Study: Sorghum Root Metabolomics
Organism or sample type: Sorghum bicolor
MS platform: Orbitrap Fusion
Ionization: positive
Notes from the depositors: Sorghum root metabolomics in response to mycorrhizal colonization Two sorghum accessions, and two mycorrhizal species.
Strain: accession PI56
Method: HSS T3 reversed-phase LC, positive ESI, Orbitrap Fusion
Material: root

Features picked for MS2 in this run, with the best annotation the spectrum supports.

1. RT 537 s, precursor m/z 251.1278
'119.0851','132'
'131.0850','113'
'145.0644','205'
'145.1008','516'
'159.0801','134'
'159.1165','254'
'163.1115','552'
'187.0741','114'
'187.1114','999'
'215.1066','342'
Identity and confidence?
Likely formula C14H18O4 ([M+H]+, ion C14H19O4+).
Fragment ions: m/z 119.0851 C9H11+; m/z 131.0850 C10H11+; m/z 145.0644 C10H9O+; m/z 145.1008 C11H13+; m/z 159.0801 C11H11O+ (C3H8O3 lost); m/z 159.1165 C12H15+ (C2H4O4 lost); m/z 163.1115 C11H15O+ (C3H4O3 lost); m/z 187.0741 C12H11O2+ (C2H8O2 lost); m/z 187.1114 C13H15O+ (CH2O2 + H2O lost); m/z 215.1066 C14H15O2+ (2 H2O lost)

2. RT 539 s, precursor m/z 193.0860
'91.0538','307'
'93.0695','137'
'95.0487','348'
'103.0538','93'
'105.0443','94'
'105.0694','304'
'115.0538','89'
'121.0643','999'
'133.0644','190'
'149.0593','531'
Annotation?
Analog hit: Genipin | COC(=O)C1=COC(O)C2C(CO)=CCC12 | [M+H-H2O]+ | delta -15.9949 | -O. That gives C11H13O3+. The scaffold is a hypothesis.
Fragment ions: m/z 91.0538 C7H7+; m/z 93.0695 C7H9+; m/z 95.0487 C6H7O+ (C5H6O2 lost); m/z 103.0538 C8H7+ (C3H6O3 lost); m/z 105.0694 C8H9+ (C3H4O3 lost); m/z 115.0538 C9H7+ (C2H6O3 lost); m/z 121.0643 C8H9O+ (C3H4O2 lost); m/z 133.0644 C9H9O+ (C2H4O2 lost); m/z 149.0593 C9H9O2+ (C2H4O lost)

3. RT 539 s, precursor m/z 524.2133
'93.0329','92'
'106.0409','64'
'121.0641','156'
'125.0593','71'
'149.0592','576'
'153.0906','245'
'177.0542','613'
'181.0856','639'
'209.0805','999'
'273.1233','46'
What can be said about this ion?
Likely formula C25H30O11 ([M+NH4]+, ion C25H34NO11+).
Fragment ions: m/z 93.0329 C6H5O+; m/z 121.0641 C8H9O+; m/z 125.0593 C7H9O2+; m/z 149.0592 C9H9O2+; m/z 153.0906 C9H13O2+; m/z 177.0542 C10H9O3+; m/z 181.0856 C10H13O3+; m/z 209.0805 C11H13O4+

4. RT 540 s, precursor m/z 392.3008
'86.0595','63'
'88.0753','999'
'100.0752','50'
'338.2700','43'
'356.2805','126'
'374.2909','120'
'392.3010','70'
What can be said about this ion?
Likely formula C20H41NO6 ([M+H]+, ion C20H42NO6+).
Fragment ions: m/z 86.0595 C4H8NO+; m/z 88.0753 C4H10NO+; m/z 100.0752 C5H10NO+; m/z 392.3010 C20H42NO6+ (precursor)

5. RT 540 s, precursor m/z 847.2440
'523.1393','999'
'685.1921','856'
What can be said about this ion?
No annotation.

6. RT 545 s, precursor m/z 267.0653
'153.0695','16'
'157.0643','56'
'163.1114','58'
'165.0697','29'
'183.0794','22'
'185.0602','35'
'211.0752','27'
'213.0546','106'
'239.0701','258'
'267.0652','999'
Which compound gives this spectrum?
Composition C16H11O4+; not identified further.
Fragment ions: m/z 153.0695 C12H9+; m/z 165.0697 C13H9+; m/z 183.0794 C13H11O+ (C3O3 lost); m/z 185.0602 C12H9O2+ (C4H2O2 lost); m/z 211.0752 C14H11O2+ (C2O2 lost); m/z 213.0546 C13H9O3+ (C3H2O lost); m/z 239.0701 C15H11O3+ (CO lost); m/z 267.0652 C16H11O4+ (precursor)

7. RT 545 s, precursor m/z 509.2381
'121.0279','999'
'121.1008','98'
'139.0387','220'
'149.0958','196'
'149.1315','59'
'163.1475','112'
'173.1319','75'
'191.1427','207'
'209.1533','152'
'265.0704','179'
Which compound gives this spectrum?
Composition C26H37O10+; not identified further.
Fragment ions: m/z 121.0279 C7H5O2+; m/z 121.1008 C9H13+; m/z 139.0387 C7H7O3+; m/z 149.0958 C10H13O+; m/z 149.1315 C11H17+; m/z 163.1475 C12H19+; m/z 173.1319 C13H17+; m/z 191.1427 C13H19O+; m/z 209.1533 C13H21O2+; m/z 265.0704 C13H13O6+

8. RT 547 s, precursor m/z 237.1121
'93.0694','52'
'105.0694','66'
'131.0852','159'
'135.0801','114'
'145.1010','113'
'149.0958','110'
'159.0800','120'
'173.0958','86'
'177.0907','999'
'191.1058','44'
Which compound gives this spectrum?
Composition C13H17O4+; not identified further.
Fragment ions: m/z 93.0694 C7H9+; m/z 105.0694 C8H9+; m/z 131.0852 C10H11+; m/z 135.0801 C9H11O+; m/z 145.1010 C11H13+ (C2H4O4 lost); m/z 149.0958 C10H13O+ (C3H4O3 lost); m/z 159.0800 C11H11O+ (C2H6O3 lost); m/z 173.0958 C12H13O+ (CH2O2 + H2O lost); m/z 177.0907 C11H13O2+ (C2H4O2 lost); m/z 191.1058 C12H15O2+ (CH2O2 lost)

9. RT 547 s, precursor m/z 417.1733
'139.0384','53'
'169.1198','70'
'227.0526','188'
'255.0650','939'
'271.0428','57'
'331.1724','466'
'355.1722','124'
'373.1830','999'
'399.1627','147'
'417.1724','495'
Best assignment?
Likely formula C17H30O10 ([M+Na]+, ion C17H30NaO10+). Class: Fatty Acyls.
Fragment ions: m/z 139.0384 C7H7O3+; m/z 169.1198 C8H18NaO2+; m/z 227.0526 C8H12NaO6+; m/z 331.1724 C14H28NaO7+ (C3H2O3 lost); m/z 355.1722 C16H28NaO7+ (CH2O3 lost); m/z 373.1830 C16H30NaO8+ (CO2 lost); m/z 417.1724 C17H30NaO10+ (precursor)

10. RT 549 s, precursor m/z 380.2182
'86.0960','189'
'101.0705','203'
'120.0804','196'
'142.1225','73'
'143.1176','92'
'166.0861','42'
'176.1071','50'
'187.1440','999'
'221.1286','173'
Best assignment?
Likely formula C19H29N3O5 ([M+H]+, ion C19H30N3O5+). Class: Polypeptides.
Fragment ions: m/z 86.0960 C5H12N+; m/z 101.0705 C4H9N2O+; m/z 120.0804 C8H10N+; m/z 142.1225 C8H16NO+; m/z 143.1176 C7H15N2O+; m/z 166.0861 C9H12NO2+; m/z 176.1071 C11H14NO+; m/z 187.1440 C9H19N2O2+; m/z 221.1286 C12H17N2O2+
Candidates for C19H29N3O5 [M+H]+, with the chance of each: Thr-Ile-Phe, CCC(C)C(NC(=O)C(N)C(C)O)C(=O)NC(Cc1ccccc1)C(=O)O, p=44%; Thr-Leu-Phe, CC(C)CC(NC(=O)C(N)C(C)O)C(=O)NC(Cc1ccccc1)C(=O)O, p=7%; something else, p=49%

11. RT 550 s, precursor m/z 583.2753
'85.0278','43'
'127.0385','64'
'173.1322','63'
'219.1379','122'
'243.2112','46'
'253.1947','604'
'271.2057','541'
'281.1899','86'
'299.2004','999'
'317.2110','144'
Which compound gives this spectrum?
Composition C29H43O12+; not identified further.
Fragment ions: m/z 85.0278 C4H5O2+; m/z 127.0385 C6H7O3+; m/z 173.1322 C13H17+; m/z 219.1379 C14H19O2+; m/z 253.1947 C19H25+; m/z 271.2057 C19H27O+; m/z 281.1899 C20H25O+; m/z 299.2004 C20H27O2+; m/z 317.2110 C20H29O3+

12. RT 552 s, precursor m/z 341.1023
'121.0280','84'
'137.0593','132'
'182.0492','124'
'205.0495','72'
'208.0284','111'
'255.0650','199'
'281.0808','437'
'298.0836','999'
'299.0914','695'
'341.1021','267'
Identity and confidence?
Likely formula C19H16O6 ([M+H]+, ion C19H17O6+).
Fragment ions: m/z 121.0280 C7H5O2+; m/z 137.0593 C8H9O2+; m/z 205.0495 C11H9O4+; m/z 255.0650 C15H11O4+ (C4H6O2 lost); m/z 281.0808 C17H13O4+ (C2H4O2 lost); m/z 298.0836 C17H14O5+•; m/z 299.0914 C17H15O5+ (C2H2O lost); m/z 341.1021 C19H17O6+ (precursor)

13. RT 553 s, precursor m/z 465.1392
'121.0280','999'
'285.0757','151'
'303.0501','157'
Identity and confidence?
Likely formula C22H24O11 ([M+H]+, ion C22H25O11+).
Fragment ions: m/z 121.0280 C7H5O2+; m/z 285.0757 C16H13O5+

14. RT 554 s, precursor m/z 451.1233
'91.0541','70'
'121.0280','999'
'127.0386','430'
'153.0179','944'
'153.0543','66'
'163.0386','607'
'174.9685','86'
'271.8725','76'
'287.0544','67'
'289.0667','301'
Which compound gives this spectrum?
Likely formula C21H22O11 ([M+H]+, ion C21H23O11+). Class: Flavonoids.
Fragment ions: m/z 91.0541 C7H7+; m/z 121.0280 C7H5O2+; m/z 127.0386 C6H7O3+; m/z 153.0179 C7H5O4+; m/z 153.0543 C8H9O3+; m/z 163.0386 C9H7O3+; m/z 287.0544 C15H11O6+

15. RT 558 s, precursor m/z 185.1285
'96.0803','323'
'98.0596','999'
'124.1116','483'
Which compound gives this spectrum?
Composition C9H17N2O2+; not identified further.
Fragment ions: m/z 96.0803 C6H10N+ (C3H7NO2 lost); m/z 98.0596 C5H8NO+ (C4H9NO lost); m/z 124.1116 C8H14N+ (CH3NO2 lost)

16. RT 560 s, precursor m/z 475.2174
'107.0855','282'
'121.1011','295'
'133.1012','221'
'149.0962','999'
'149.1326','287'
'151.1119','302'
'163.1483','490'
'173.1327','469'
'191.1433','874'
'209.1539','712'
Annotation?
Composition C22H35O11+; not identified further.
Fragment ions: m/z 107.0855 C8H11+; m/z 121.1011 C9H13+; m/z 133.1012 C10H13+; m/z 149.0962 C10H13O+; m/z 149.1326 C11H17+; m/z 151.1119 C10H15O+; m/z 163.1483 C12H19+; m/z 173.1327 C13H17+; m/z 191.1433 C13H19O+; m/z 209.1539 C13H21O2+

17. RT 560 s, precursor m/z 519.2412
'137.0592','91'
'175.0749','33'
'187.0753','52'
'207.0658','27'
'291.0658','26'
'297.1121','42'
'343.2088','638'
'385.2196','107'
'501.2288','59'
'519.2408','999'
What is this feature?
Likely formula C22H40O12 ([M+Na]+, ion C22H40NaO12+).
Fragment ions: m/z 137.0592 C8H9O2+; m/z 175.0749 C11H11O2+; m/z 187.0753 C12H11O2+; m/z 343.2088 C16H32NaO6+; m/z 385.2196 C18H34NaO7+; m/z 501.2288 C22H38NaO11+ (H2O lost); m/z 519.2408 C22H40NaO12+ (precursor)

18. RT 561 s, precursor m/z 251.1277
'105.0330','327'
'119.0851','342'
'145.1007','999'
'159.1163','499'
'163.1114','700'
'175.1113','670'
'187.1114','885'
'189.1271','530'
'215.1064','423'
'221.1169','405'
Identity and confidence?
Likely formula C14H18O4 ([M+H]+, ion C14H19O4+).
Fragment ions: m/z 105.0330 C7H5O+; m/z 119.0851 C9H11+; m/z 145.1007 C11H13+; m/z 159.1163 C12H15+ (C2H4O4 lost); m/z 163.1114 C11H15O+ (C3H4O3 lost); m/z 175.1113 C12H15O+ (C2H4O3 lost); m/z 187.1114 C13H15O+ (CH2O2 + H2O lost); m/z 189.1271 C13H17O+ (CH2O3 lost); m/z 215.1064 C14H15O2+ (2 H2O lost); m/z 221.1169 C13H17O3+ (CH2O lost)

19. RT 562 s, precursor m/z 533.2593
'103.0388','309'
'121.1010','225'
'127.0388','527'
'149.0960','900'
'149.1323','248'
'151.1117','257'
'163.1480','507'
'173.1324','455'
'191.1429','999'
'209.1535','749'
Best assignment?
Composition C25H41O12+; not identified further.
Fragment ions: m/z 103.0388 C4H7O3+; m/z 121.1010 C9H13+; m/z 127.0388 C6H7O3+; m/z 149.0960 C10H13O+; m/z 149.1323 C11H17+; m/z 151.1117 C10H15O+; m/z 163.1480 C12H19+; m/z 173.1324 C13H17+; m/z 191.1429 C13H19O+; m/z 209.1535 C13H21O2+

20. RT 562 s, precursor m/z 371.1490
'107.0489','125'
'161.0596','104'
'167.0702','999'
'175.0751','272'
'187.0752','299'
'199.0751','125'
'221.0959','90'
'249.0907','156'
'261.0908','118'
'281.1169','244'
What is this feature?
Best ion formula, uncertain: C21H23O6+.
Fragment ions: m/z 107.0489 C7H7O+; m/z 161.0596 C10H9O2+; m/z 167.0702 C9H11O3+; m/z 175.0751 C11H11O2+; m/z 187.0752 C12H11O2+; m/z 199.0751 C13H11O2+; m/z 221.0959 C16H13O+; m/z 249.0907 C17H13O2+; m/z 261.0908 C18H13O2+; m/z 281.1169 C18H17O3+ (C3H6O3 lost)

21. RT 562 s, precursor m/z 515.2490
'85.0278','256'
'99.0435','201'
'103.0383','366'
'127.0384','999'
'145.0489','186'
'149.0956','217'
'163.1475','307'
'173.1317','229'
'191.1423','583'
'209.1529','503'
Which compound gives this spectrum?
Likely formula C25H38O11 ([M+H]+, ion C25H39O11+).
Fragment ions: m/z 85.0278 C4H5O2+; m/z 99.0435 C5H7O2+; m/z 103.0383 C4H7O3+; m/z 127.0384 C6H7O3+; m/z 145.0489 C6H9O4+; m/z 149.0956 C10H13O+; m/z 163.1475 C12H19+; m/z 173.1317 C13H17+; m/z 191.1423 C13H19O+; m/z 209.1529 C13H21O2+
Candidates for C25H38O11 [M+H]+, with the chance of each: CC1=CC(=O)CC(C)(C)C1C=CC(C)OC1OC(CO)C(O)C(OC(=O)CC(C)(O)CC(=O)O)C1O (in silico), p=8%; CC1=CC(=O)CC(C)(C)C1C=CC(C)OC1OC(COC(=O)CC(C)(O)CC(=O)O)C(O)C(O)C1O (in silico), p=6%; something else, p=86%

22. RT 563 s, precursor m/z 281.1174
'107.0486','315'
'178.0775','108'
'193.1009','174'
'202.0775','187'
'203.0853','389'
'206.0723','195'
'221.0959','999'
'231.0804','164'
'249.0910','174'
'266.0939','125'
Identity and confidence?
Composition C18H17O3+; not identified further.
Fragment ions: m/z 107.0486 C7H7O+; m/z 178.0775 C14H10+•; m/z 193.1009 C15H13+ (C3H4O3 lost); m/z 202.0775 C16H10+•; m/z 203.0853 C16H11+ (C2H6O3 lost); m/z 206.0723 C15H10O+•; m/z 221.0959 C16H13O+ (C2H4O2 lost); m/z 231.0804 C17H11O+ (CH6O2 lost); m/z 249.0910 C17H13O2+ (CH4O lost); m/z 266.0939 C17H14O3+•

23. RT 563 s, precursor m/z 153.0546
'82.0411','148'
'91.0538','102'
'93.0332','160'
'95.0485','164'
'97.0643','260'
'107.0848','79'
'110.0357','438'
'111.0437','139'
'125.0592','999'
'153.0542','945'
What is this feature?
Composition C8H9O3+; not identified further.
Fragment ions: m/z 91.0538 C7H7+ (CH2O3 lost); m/z 93.0332 C6H5O+ (C2H4O2 lost); m/z 95.0485 C6H7O+ (C2H2O2 lost); m/z 97.0643 C6H9O+ (C2O2 lost); m/z 110.0357 C6H6O2+•; m/z 111.0437 C6H7O2+ (C2H2O lost); m/z 125.0592 C7H9O2+ (CO lost); m/z 153.0542 C8H9O3+ (precursor)

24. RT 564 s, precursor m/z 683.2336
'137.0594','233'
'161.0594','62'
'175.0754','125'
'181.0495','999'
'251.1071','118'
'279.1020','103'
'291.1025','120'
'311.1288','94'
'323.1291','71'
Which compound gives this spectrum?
Composition C35H39O14+; not identified further.
Fragment ions: m/z 137.0594 C8H9O2+; m/z 161.0594 C10H9O2+; m/z 175.0754 C11H11O2+; m/z 181.0495 C9H9O4+

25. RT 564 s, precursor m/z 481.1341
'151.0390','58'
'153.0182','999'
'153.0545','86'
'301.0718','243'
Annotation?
Composition C22H25O12+; not identified further.
Fragment ions: m/z 151.0390 C8H7O3+; m/z 153.0182 C7H5O4+; m/z 153.0545 C8H9O3+

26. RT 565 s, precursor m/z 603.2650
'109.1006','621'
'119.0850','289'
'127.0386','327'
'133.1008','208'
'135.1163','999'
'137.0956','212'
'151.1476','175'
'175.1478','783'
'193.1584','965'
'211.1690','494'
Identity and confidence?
Composition C28H43O14+; not identified further.
Fragment ions: m/z 109.1006 C8H13+; m/z 119.0850 C9H11+; m/z 127.0386 C6H7O3+; m/z 133.1008 C10H13+; m/z 135.1163 C10H15+; m/z 137.0956 C9H13O+; m/z 151.1476 C11H19+; m/z 175.1478 C13H19+; m/z 193.1584 C13H21O+; m/z 211.1690 C13H23O2+

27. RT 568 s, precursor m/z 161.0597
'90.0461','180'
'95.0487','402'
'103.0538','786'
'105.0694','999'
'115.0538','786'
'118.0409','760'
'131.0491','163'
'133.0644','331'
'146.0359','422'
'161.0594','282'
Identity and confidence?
Composition C10H9O2+; not identified further.
Fragment ions: m/z 90.0461 C7H6+•; m/z 95.0487 C6H7O+ (C4H2O lost); m/z 103.0538 C8H7+ (C2H2O2 lost); m/z 105.0694 C8H9+ (C2O2 lost); m/z 115.0538 C9H7+ (CH2O2 lost); m/z 118.0409 C8H6O+•; m/z 131.0491 C9H7O+ (CH2O lost); m/z 133.0644 C9H9O+ (CO lost); m/z 146.0359 C9H6O2+•; m/z 161.0594 C10H9O2+ (precursor)

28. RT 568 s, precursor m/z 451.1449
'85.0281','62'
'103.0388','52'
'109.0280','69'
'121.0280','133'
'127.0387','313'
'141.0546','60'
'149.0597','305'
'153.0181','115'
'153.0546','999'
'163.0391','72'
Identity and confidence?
Composition C18H27O13+; not identified further.
Fragment ions: m/z 85.0281 C4H5O2+; m/z 103.0388 C4H7O3+; m/z 109.0280 C6H5O2+; m/z 121.0280 C7H5O2+; m/z 127.0387 C6H7O3+; m/z 141.0546 C7H9O3+; m/z 149.0597 C9H9O2+; m/z 153.0181 C7H5O4+; m/z 153.0546 C8H9O3+; m/z 163.0391 C9H7O3+

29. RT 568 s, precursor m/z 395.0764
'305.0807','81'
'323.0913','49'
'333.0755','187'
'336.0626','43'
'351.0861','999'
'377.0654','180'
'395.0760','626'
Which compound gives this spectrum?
Best ion formula, uncertain: C21H15O8+.
Fragment ions: m/z 305.0807 C19H13O4+ (C2H2O4 lost); m/z 323.0913 C19H15O5+ (C2O3 lost); m/z 333.0755 C20H13O5+ (CH2O3 lost); m/z 351.0861 C20H15O6+ (CO2 lost); m/z 377.0654 C21H13O7+ (H2O lost); m/z 395.0760 C21H15O8+ (precursor)

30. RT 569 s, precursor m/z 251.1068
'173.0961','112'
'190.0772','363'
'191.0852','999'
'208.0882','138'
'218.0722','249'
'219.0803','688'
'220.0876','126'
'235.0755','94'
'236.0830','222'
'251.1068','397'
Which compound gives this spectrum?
Composition C17H15O2+; not identified further.
Fragment ions: m/z 190.0772 C15H10+•; m/z 191.0852 C15H11+ (C2H4O2 lost); m/z 208.0882 C15H12O+•; m/z 218.0722 C16H10O+•; m/z 219.0803 C16H11O+ (CH4O lost); m/z 220.0876 C16H12O+•; m/z 235.0755 C16H11O2+ (CH4 lost); m/z 236.0830 C16H12O2+•; m/z 251.1068 C17H15O2+ (precursor)

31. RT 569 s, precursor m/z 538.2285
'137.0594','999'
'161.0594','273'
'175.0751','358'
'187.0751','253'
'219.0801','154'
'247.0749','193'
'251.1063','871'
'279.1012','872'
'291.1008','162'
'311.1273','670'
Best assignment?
[M+NH4]+ of C26H32O11. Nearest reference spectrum Dehydrodiconiferyl alcohol 4-O-beta-D-glucopyranoside, COc1cc(C2Oc3c(OC)cc(C=CCO)cc3C2CO)ccc1OC1OC(CO)C(O)C(O)C1O; the fit is partial, so an isomer is as likely.
Fragment ions: m/z 137.0594 C8H9O2+; m/z 161.0594 C10H9O2+; m/z 175.0751 C11H11O2+; m/z 187.0751 C12H11O2+; m/z 219.0801 C16H11O+; m/z 247.0749 C17H11O2+; m/z 251.1063 C17H15O2+; m/z 279.1012 C18H15O3+; m/z 291.1008 C19H15O3+; m/z 311.1273 C19H19O4+

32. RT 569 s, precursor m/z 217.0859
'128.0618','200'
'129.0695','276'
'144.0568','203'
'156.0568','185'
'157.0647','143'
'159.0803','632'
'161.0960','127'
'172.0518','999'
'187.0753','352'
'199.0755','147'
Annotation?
Composition C13H13O3+; not identified further. May be an in-source fragment.
Fragment ions: m/z 128.0618 C10H8+•; m/z 129.0695 C10H9+ (C3H4O3 lost); m/z 144.0568 C10H8O+•; m/z 156.0568 C11H8O+•; m/z 157.0647 C11H9O+ (C2H4O2 lost); m/z 159.0803 C11H11O+ (C2H2O2 lost); m/z 161.0960 C11H13O+ (C2O2 lost); m/z 172.0518 C11H8O2+•; m/z 187.0753 C12H11O2+ (CH2O lost); m/z 199.0755 C13H11O2+ (H2O lost)

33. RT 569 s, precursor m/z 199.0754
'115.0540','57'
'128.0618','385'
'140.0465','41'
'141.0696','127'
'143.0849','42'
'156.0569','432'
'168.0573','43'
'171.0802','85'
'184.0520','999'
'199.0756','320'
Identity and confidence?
Composition C13H11O2+; not identified further.
Fragment ions: m/z 115.0540 C9H7+ (C4H4O2 lost); m/z 128.0618 C10H8+•; m/z 141.0696 C11H9+ (C2H2O2 lost); m/z 143.0849 C11H11+ (C2O2 lost); m/z 156.0569 C11H8O+•; m/z 171.0802 C12H11O+ (CO lost); m/z 184.0520 C12H8O2+•; m/z 199.0756 C13H11O2+ (precursor)

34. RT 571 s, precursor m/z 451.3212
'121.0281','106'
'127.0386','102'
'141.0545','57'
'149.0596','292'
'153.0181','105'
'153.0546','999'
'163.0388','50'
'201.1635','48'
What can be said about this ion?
Best ion formula, uncertain: C30H43O3+.
Fragment ions: m/z 121.0281 C7H5O2+; m/z 127.0386 C6H7O3+; m/z 141.0545 C7H9O3+; m/z 149.0596 C9H9O2+; m/z 153.0546 C8H9O3+; m/z 163.0388 C9H7O3+; m/z 201.1635 C15H21+

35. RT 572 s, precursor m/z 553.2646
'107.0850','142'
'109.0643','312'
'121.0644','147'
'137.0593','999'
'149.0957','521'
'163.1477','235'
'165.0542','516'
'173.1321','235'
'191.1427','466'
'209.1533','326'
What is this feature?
Composition C28H41O11+; not identified further.
Fragment ions: m/z 107.0850 C8H11+; m/z 109.0643 C7H9O+; m/z 121.0644 C8H9O+; m/z 137.0593 C8H9O2+; m/z 149.0957 C10H13O+; m/z 163.1477 C12H19+; m/z 165.0542 C9H9O3+; m/z 173.1321 C13H17+; m/z 191.1427 C13H19O+; m/z 209.1533 C13H21O2+

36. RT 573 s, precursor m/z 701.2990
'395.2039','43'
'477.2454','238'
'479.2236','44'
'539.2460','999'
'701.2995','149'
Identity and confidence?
Likely formula C31H50O16 ([M+Na]+, ion C31H50NaO16+).
Fragment ions: m/z 395.2039 C19H32NaO7+; m/z 477.2454 C24H38NaO8+; m/z 479.2236 C23H36NaO9+; m/z 701.2995 C31H50NaO16+ (precursor)

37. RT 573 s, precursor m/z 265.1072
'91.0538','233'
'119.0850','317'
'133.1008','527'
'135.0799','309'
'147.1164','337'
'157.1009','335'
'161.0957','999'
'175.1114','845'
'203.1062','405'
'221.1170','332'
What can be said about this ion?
Composition C14H17O5+; not identified further.
Fragment ions: m/z 91.0538 C7H7+; m/z 119.0850 C9H11+; m/z 133.1008 C10H13+; m/z 135.0799 C9H11O+; m/z 147.1164 C11H15+; m/z 157.1009 C12H13+; m/z 161.0957 C11H13O+; m/z 175.1114 C12H15O+ (C2H2O4 lost); m/z 203.1062 C13H15O2+ (CH2O3 lost); m/z 221.1170 C13H17O3+ (CO2 lost)

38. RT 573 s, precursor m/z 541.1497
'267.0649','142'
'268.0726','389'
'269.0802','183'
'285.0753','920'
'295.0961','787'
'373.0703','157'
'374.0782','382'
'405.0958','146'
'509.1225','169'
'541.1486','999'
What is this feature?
Unassigned.
